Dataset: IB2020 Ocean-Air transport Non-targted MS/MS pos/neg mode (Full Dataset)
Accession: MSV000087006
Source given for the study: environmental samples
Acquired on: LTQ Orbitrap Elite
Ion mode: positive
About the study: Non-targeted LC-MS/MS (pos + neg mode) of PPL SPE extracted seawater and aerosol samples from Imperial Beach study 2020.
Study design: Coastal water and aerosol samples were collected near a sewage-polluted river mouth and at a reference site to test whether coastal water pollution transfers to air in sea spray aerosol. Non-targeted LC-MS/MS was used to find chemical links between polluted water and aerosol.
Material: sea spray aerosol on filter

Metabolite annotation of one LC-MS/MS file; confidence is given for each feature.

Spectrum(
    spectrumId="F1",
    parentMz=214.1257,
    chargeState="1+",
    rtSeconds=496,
    data=[(57.0704,3),(71.0852,8,"C5H11+"),(102.0004,74,"C3H4NOS+"),(214.1256,100,"precursor")]
)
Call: [M+H]+ of C11H19NOS: Octhilinone, CCCCCCCCn1sccc1=O. Confidence 0.97.
Chance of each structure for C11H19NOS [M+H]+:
Octhilinone, CCCCCCCCn1sccc1=O: 0.97
something else: 0.03

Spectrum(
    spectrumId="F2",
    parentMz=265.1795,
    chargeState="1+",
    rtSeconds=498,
    data=[(81.0695,4,"C6H9+"),(95.0853,6,"C7H11+"),(100.0753,19),(107.0853,4,"C8H11+"),(109.1007,6,"C8H13+"),(121.1008,6,"C9H13+"),(123.0800,4,"C8H11O+"),(133.1006,5,"C10H13+"),(135.0800,5,"C9H11O+"),(135.1166,5,"C10H15+"),(137.0956,4,"C9H13O+"),(139.0747,4,"C8H11O2+"),(149.0961,6,"C10H13O+"),(161.1321,5,"C12H17+"),(163.1113,7,"C11H15O+"),(165.1269,5,"C11H17O+"),(177.0900,4,"C11H13O2+ loss of C5H12O"),(177.1271,16,"C12H17O+ loss of C4H8O2"),(187.1480,5,"C14H19+ loss of C2H6O3"),(191.1066,8,"C12H15O2+ loss of C4H10O"),(191.1424,4,"C13H19O+ loss of C3H6O2"),(201.1632,5,"C15H21+ loss of CH2O2 + H2O"),(205.1218,9,"C13H17O2+ loss of C3H8O"),(205.1575,9,"C14H21O+ loss of C2H4O2"),(207.1373,7,"C13H19O2+ loss of C3H6O"),(219.1371,6,"C14H19O2+ loss of C2H6O"),(219.1736,9,"C15H23O+ loss of CH2O2"),(223.1104,5),(229.1579,6,"C16H21O+ loss of 2 H2O"),(233.1189,4),(233.1530,6,"C15H21O2+ loss of CH4O"),(237.0915,5),(237.1281,8),(247.1315,9),(247.1686,28,"C16H23O2+ loss of H2O"),(265.1788,100,"precursor")]
)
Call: Composition C16H25O3+; not identified further. Confidence 1.00.

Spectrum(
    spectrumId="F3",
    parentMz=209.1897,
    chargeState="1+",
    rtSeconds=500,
    data=[(83.0851,2,"C6H11+"),(85.1010,2,"C6H13+"),(93.0695,2,"C7H9+"),(95.0852,4,"C7H11+"),(107.0852,4,"C8H11+"),(109.0644,2,"C7H9O+"),(109.1008,4,"C8H13+"),(111.0800,2,"C7H11O+ loss of C7H14"),(121.1012,4,"C9H13+ loss of C5H12O"),(125.0593,2),(125.0958,4,"C8H13O+ loss of C6H12"),(135.0802,3),(135.1166,9,"C10H15+ loss of C4H10O"),(139.0755,2),(139.1119,2,"C9H15O+ loss of C5H10"),(145.1011,2),(149.0593,2),(149.0959,5),(149.1323,5,"C11H17+ loss of C3H8O"),(151.1119,2,"C10H15O+ loss of C4H10"),(153.0909,2),(153.1271,9,"C10H17O+ loss of C4H8"),(163.0750,2),(163.1113,5),(163.1483,2,"C12H19+ loss of C2H6O"),(167.0710,2),(167.1063,2),(167.1428,6,"C11H19O+ loss of C3H6"),(173.1323,2),(181.0643,2),(181.1016,3),(191.0699,2),(191.1066,6),(191.1429,7),(191.1793,4,"C14H23+ loss of H2O"),(209.1896,100,"precursor")]
)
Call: Composition C14H25O+; not identified further. Confidence 1.00.

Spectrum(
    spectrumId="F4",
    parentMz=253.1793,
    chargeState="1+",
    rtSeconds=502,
    data=[(81.0695,15,"C6H9+"),(95.0851,20,"C7H11+"),(109.1008,19,"C8H13+"),(111.0798,13,"C7H11O+"),(123.0801,16,"C8H11O+"),(123.1164,14,"C9H15+"),(133.1008,20,"C10H13+"),(137.0960,15,"C9H13O+"),(147.1170,13,"C11H15+"),(149.1321,12,"C11H17+"),(151.1114,13,"C10H15O+"),(161.0954,13),(165.1267,16,"C11H17O+ loss of C4H8O2"),(175.1477,14,"C13H19+ loss of C2H6O3"),(179.1067,18,"C11H15O2+ loss of C4H10O"),(183.1163,13,"C14H15+ loss of CH10O3"),(189.1634,20,"C14H21+ loss of CH2O2 + H2O"),(193.1219,19,"C12H17O2+ loss of C3H8O"),(193.1585,23,"C13H21O+ loss of C2H4O2"),(197.1318,12),(207.1370,12,"C13H19O2+ loss of C2H6O"),(207.1739,25,"C14H23O+ loss of CH2O2"),(211.1111,25),(211.1507,23),(211.1683,22,"C13H23O2+ loss of C2H2O"),(217.1582,22,"C15H21O+ loss of 2 H2O"),(221.1157,16),(221.1527,24,"C14H21O2+ loss of CH4O"),(225.0906,22),(225.1268,27),(225.1841,12,"C14H25O2+ loss of CO"),(235.1110,15),(235.1287,26),(235.1683,78,"C15H23O2+ loss of H2O"),(238.0984,13),(253.1785,100,"precursor")]
)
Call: Composition C15H25O3+; not identified further. Confidence 1.00.

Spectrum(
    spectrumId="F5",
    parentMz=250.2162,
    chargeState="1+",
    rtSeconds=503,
    data=[(83.0845,1),(93.0685,1),(95.0845,1),(107.0843,1),(109.0998,1),(110.0588,1),(110.0948,1),(121.1012,2),(124.0740,1),(124.1113,1),(135.1164,10,"C10H15+"),(137.0945,1),(138.0909,9,"C8H12NO+"),(149.1323,2),(152.1427,3,"C10H18N+ loss of C6H10O"),(153.1264,1),(190.1298,1),(191.1790,16,"C14H23+ loss of C2H5NO"),(194.1535,2),(208.2055,59,"C14H26N+ loss of C2H2O"),(209.1894,6,"C14H25O+ loss of C2H3N"),(218.1177,1),(222.1937,1),(232.1395,1),(232.1783,2),(235.0749,1),(235.1100,1),(250.2157,100,"precursor")]
)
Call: Composition C16H28NO+; not identified further. Confidence 0.99.

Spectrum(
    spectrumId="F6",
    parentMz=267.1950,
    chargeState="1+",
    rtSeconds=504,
    data=[(85.1008,9,"C6H13+"),(93.0695,6,"C7H9+"),(95.0851,9,"C7H11+"),(99.0801,9,"C6H11O+"),(107.0852,6,"C8H11+"),(109.1009,7,"C8H13+"),(111.0800,5,"C7H11O+"),(113.0958,24,"C7H13O+"),(119.0853,8,"C9H11+"),(121.1013,6,"C9H13+"),(123.1169,5,"C9H15+"),(133.0642,4,"C9H9O+"),(133.1009,10,"C10H13+"),(135.1169,5,"C10H15+"),(137.0959,9,"C9H13O+"),(147.1168,5,"C11H15+"),(149.1322,4,"C11H17+"),(151.1115,10,"C10H15O+"),(153.0905,4,"C9H13O2+"),(165.0906,5,"C10H13O2+"),(165.1270,12,"C11H17O+"),(167.1427,5,"C11H19O+"),(189.1275,4,"C13H17O+ loss of C3H10O2"),(203.1792,18,"C15H23+ loss of CH2O2 + H2O"),(207.1372,5,"C13H19O2+ loss of C3H8O"),(221.1552,8),(221.1897,77,"C15H25O+ loss of CH2O2"),(225.1281,4),(231.1380,5),(231.1740,9,"C16H23O+ loss of 2 H2O"),(235.1328,5),(239.1065,4),(239.1999,16,"C15H27O2+ loss of CO"),(249.1472,11),(249.1845,45,"C16H25O2+ loss of H2O"),(267.1950,100,"precursor")]
)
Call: Composition C16H27O3+; not identified further. Confidence 0.99.

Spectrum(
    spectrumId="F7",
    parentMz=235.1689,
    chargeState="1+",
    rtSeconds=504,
    data=[(81.0696,4,"C6H9+"),(95.0852,9,"C7H11+"),(107.0852,5,"C8H11+"),(109.1008,7,"C8H13+"),(111.0534,4),(119.0849,4,"C9H11+"),(121.1008,10,"C9H13+"),(123.0800,3,"C8H11O+"),(123.1166,4,"C9H15+"),(133.1009,8,"C10H13+"),(135.1166,10,"C10H15+"),(147.1166,6,"C11H15+ loss of C4H8O2"),(149.0963,3,"C10H13O+ loss of C5H10O"),(151.0387,11),(151.0753,4,"C9H11O2+ loss of C6H12"),(159.1166,5,"C12H15+ loss of C3H8O2"),(161.0959,4,"C11H13O+ loss of C4H10O"),(161.1324,6,"C12H17+ loss of C3H6O2"),(163.1115,3,"C11H15O+ loss of C4H8O"),(165.0909,3,"C10H13O2+ loss of C5H10"),(173.1322,3,"C13H17+ loss of C2H6O2"),(175.1115,7,"C12H15O+ loss of C3H8O"),(175.1477,9,"C13H19+ loss of C2H4O2"),(177.1267,6,"C12H17O+ loss of C3H6O"),(179.1065,5,"C11H15O2+ loss of C4H8"),(189.1274,5,"C13H17O+ loss of C2H6O"),(189.1637,7,"C14H21+ loss of CH2O2"),(191.1429,11,"C13H19O+ loss of C2H4O"),(193.1227,4,"C12H17O2+ loss of C3H6"),(199.1476,6,"C15H19+ loss of 2 H2O"),(207.1364,3),(217.0855,4),(217.1225,8),(217.1586,16,"C15H21O+ loss of H2O"),(217.1948,12),(235.1683,100,"precursor")]
)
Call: Composition C15H23O2+; not identified further. Confidence 1.00. Possibly an in-source product of F4.

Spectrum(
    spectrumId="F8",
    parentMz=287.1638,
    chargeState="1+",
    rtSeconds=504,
    data=[(145.1009,1),(159.0802,91,"C11H11O+"),(171.0800,5,"C12H11O+"),(185.0958,6,"C13H13O+"),(199.1479,2),(223.1476,3),(227.1426,1),(241.1584,19,"C17H21O+ loss of CH2O2"),(269.1530,3),(269.1890,1),(287.1636,100,"precursor")]
)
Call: Composition C18H23O3+; not identified further. Class: Prenol lipids. Confidence 1.00.

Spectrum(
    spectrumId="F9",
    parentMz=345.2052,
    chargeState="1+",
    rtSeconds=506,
    data=[(95.0856,1),(109.0647,1),(109.1013,1),(123.0806,1),(137.0967,1),(139.0756,1),(145.0646,1),(147.1172,1),(151.0320,3),(151.0750,1),(161.0959,1),(171.0803,2),(189.0909,1),(195.1374,2),(203.1064,81,"C13H15O2+"),(215.1056,3),(217.1220,5,"C14H17O2+"),(227.1427,9,"C16H19O+"),(229.1226,2),(243.1747,2),(252.0583,2),(267.1749,3),(271.0997,1),(271.1335,1),(281.1915,1),(285.1509,1),(285.1845,18,"C19H25O2+ loss of C2H4O2"),(299.1657,1),(299.2011,2),(309.1858,1),(313.1083,1),(313.1793,4,"C20H25O3+ loss of CH4O"),(327.1592,3),(327.1960,4),(327.2324,2),(345.2052,100,"precursor")]
)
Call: Composition C21H29O4+; not identified further. Class: Prenol lipids. Confidence 1.00.

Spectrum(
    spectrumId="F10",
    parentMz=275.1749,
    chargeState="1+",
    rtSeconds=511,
    data=[(85.1008,13,"C6H13+"),(98.0232,54,"C4H4NO2+"),(102.1273,6,"C6H16N+"),(133.1007,1),(147.1164,1),(159.1162,1),(174.0546,19,"C10H8NO2+"),(182.1171,100,"C10H16NO2+ loss of C6H7N"),(187.1120,1),(191.0812,2),(201.1281,1),(215.1070,1),(215.1419,2),(215.1773,1),(217.1580,1),(229.1228,1),(229.1581,2),(229.1935,2),(243.1010,1),(247.1690,1),(257.1175,1),(257.1532,5),(257.1896,4)]
)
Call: Likely formula C16H22N2O2 ([M+H]+, ion C16H23N2O2+). Class: Benzene and substituted derivatives. Confidence 0.97.

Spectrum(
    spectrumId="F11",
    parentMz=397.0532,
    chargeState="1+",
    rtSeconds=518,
    data=[(170.0411,11,"C8H6F2NO+"),(173.0207,80,"C8H4F3O+"),(190.0471,9,"C8H7F3NO+"),(208.0133,100,"C8H6ClF3N+"),(361.1980,1),(379.3133,7),(397.0524,20,"precursor")]
)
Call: [M+H]+ of C16H11ClF6N2O: Fluopyram, O=C(NCCc1ncc(C(F)(F)F)cc1Cl)c1ccccc1C(F)(F)F. Class: Benzene and substituted derivatives. Confidence 0.94.
Chance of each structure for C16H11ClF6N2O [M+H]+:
Fluopyram, O=C(NCCc1ncc(C(F)(F)F)cc1Cl)c1ccccc1C(F)(F)F: 0.94
something else: 0.06

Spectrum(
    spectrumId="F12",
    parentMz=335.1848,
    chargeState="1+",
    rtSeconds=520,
    data=[(81.0699,3),(83.0489,3,"C5H7O+"),(95.0853,3),(107.0850,3),(109.1010,4,"C8H13+"),(119.0851,3,"C9H11+"),(121.1009,3),(123.0800,6,"C8H11O+"),(123.1167,3,"C9H15+"),(137.0593,3),(137.0963,5,"C9H13O+"),(145.1006,3),(147.0798,4,"C10H11O+"),(149.0958,4,"C10H13O+"),(151.0746,5,"C9H11O2+"),(151.1112,3),(153.0904,3),(161.0952,3),(165.0907,17,"C10H13O2+"),(183.1012,42,"C10H15O3+"),(191.1051,3),(193.0857,14,"C11H13O3+"),(207.0997,3),(225.1269,3),(243.1375,6,"C16H19O2+ loss of C3H8O3"),(257.1532,5,"C17H21O2+ loss of C2H6O3"),(275.1625,5,"C17H23O3+ loss of C2H4O2"),(275.1995,3),(285.1483,4,"C18H21O3+ loss of CH6O2"),(299.2005,4),(299.2363,3),(303.1584,81,"C18H23O4+ loss of CH4O"),(317.1736,4,"C19H25O4+ loss of H2O"),(317.2102,12),(317.2469,4),(335.1824,100,"precursor")]
)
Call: Composition C19H27O5+; not identified further. Confidence 0.98.

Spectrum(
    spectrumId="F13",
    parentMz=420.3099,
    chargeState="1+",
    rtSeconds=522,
    data=[(105.0694,78,"C8H9+"),(106.0728,3),(130.0495,13,"C5H8NO3+"),(131.0336,2),(134.0958,1),(148.0600,100,"C5H10NO4+"),(149.0635,3),(214.1431,2),(215.1281,1),(232.1537,47,"C11H22NO4+"),(233.1574,3),(252.1223,4,"C13H18NO4+"),(316.2473,11,"C17H34NO4+"),(317.2501,1),(336.2159,19,"C19H30NO4+ loss of C6H12"),(337.2194,3),(420.3146,11,"precursor")]
)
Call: Likely formula C25H41NO4 ([M+H]+, ion C25H42NO4+). Class: Carboxylic acids and derivatives. Confidence 0.77.

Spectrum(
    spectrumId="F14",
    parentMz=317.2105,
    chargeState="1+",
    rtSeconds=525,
    data=[(71.0489,1),(106.0861,1),(107.0849,1),(109.1009,1),(119.0852,1),(121.1008,1),(131.0855,1),(133.1012,1),(135.1165,2,"C10H15+"),(139.1114,1),(145.1010,1),(149.0959,3,"C10H13O+"),(151.1115,2,"C10H15O+"),(159.1172,1),(163.1115,9,"C11H15O+"),(165.1272,1),(167.1061,1),(173.1323,1),(185.1316,1),(197.1320,1),(199.1479,5,"C15H19+"),(201.1635,10,"C15H21+"),(211.1482,1),(229.1585,1),(243.2099,1),(245.1533,1),(253.1947,3,"C19H25+ loss of CH2O2 + H2O"),(271.2052,37,"C19H27O+ loss of CH2O2"),(273.2201,1),(281.1895,1),(299.1640,1),(299.2002,3,"C20H27O2+ loss of H2O"),(317.2103,100,"precursor")]
)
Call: Likely formula C20H28O3 ([M+H]+, ion C20H29O3+). Class: Prenol lipids. Confidence 0.95.
Chance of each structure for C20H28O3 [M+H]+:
CC(C)C1C=CC2=C(CCC3C(C)(C(=O)O)CCCC23C)C1=O: 0.15
C=CC1(C)CC2CCC3C(C)(C(=O)O)CCCC3(C)C2=CC1=O: 0.10
C=CC1(C)CCC2=C(CCC3C(C)(C(=O)O)CCCC23C)C1=O: 0.08
Gibberellin A12 aldehyde, C=C1CC23CC1CCC2C1(C)CCCC(C)(C(=O)O)C1C3C=O: 0.07
something else: 0.60

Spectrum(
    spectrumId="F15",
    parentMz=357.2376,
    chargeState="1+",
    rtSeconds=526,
    data=[(95.0852,1),(109.1006,1),(239.1396,1),(242.1391,2),(255.1698,17,"C13H23N2O3+"),(271.1648,3),(289.1761,1),(297.1473,1),(325.2114,100,"C17H29N2O4+ loss of CH4O"),(339.1936,2),(339.2322,2)]
)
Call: Composition C18H33N2O5+; not identified further. Confidence 0.97.

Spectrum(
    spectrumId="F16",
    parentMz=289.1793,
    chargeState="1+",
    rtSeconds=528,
    data=[(109.1009,2),(119.0851,2),(121.1006,2),(133.1007,2),(135.0797,2),(145.1010,1),(159.1161,2),(161.0954,2),(161.1322,2),(165.0904,1),(173.1313,2),(177.0900,1),(187.1115,2),(201.0909,2),(201.1266,1),(205.1224,1),(211.1478,1),(215.1427,2),(225.1632,2),(229.0853,1),(229.1215,3,"C15H17O2+ loss of C3H8O"),(229.1576,3),(229.1945,2),(231.1372,2),(233.1532,2),(243.1373,2),(243.1740,33,"C17H23O+ loss of CH2O2"),(243.2079,5),(247.1684,2),(253.1566,2),(257.1164,2),(261.1861,2),(271.1688,80,"C18H23O2+ loss of H2O"),(271.2057,5),(279.0235,3),(289.1791,100,"precursor")]
)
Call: Likely formula C18H24O3 ([M+H]+, ion C18H25O3+). Confidence 0.92.

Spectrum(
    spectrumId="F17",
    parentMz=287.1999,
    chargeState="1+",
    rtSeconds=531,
    data=[(85.0642,1),(95.0853,1),(107.0851,1),(121.1003,1),(131.0853,1),(133.1002,1),(147.0803,1),(149.0958,1),(159.1161,1),(161.0954,1),(171.0799,6,"C12H11O+"),(173.0957,1),(173.1320,1),(185.0954,1),(185.1322,1),(187.1115,1,"C13H15O+"),(191.1062,1),(199.1481,1),(201.1271,1),(209.1318,1),(211.1481,1),(213.1269,22,"C15H17O+ loss of C4H10O"),(217.1225,1),(226.1349,1),(227.1425,33,"C16H19O+ loss of C3H8O"),(229.1212,1),(241.1581,1,"C17H21O+ loss of C2H6O"),(241.1932,1),(245.1536,2,"C16H21O2+ loss of C3H6"),(245.1895,1),(251.1787,1),(259.1687,1),(259.2060,1),(269.1537,2),(269.1893,28,"C19H25O+ loss of H2O"),(287.1999,100,"precursor")]
)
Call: Composition C19H27O2+; not identified further. Class: Prenol lipids. Confidence 1.00.

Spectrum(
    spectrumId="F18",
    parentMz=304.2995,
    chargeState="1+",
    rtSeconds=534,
    data=[(91.0538,5,"C7H7+"),(212.2369,10,"C14H30N+ loss of C7H8"),(304.2992,100,"precursor")]
)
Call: Benzododecinium, CCCCCCCCCCCC[N+](C)(C)Cc1ccccc1 or a close isomer (C21H38N, [M]+). Class: Benzene and substituted derivatives. Confidence 0.97.
Chance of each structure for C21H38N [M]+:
Benzododecinium, CCCCCCCCCCCC[N+](C)(C)Cc1ccccc1: 0.97
something else: 0.03
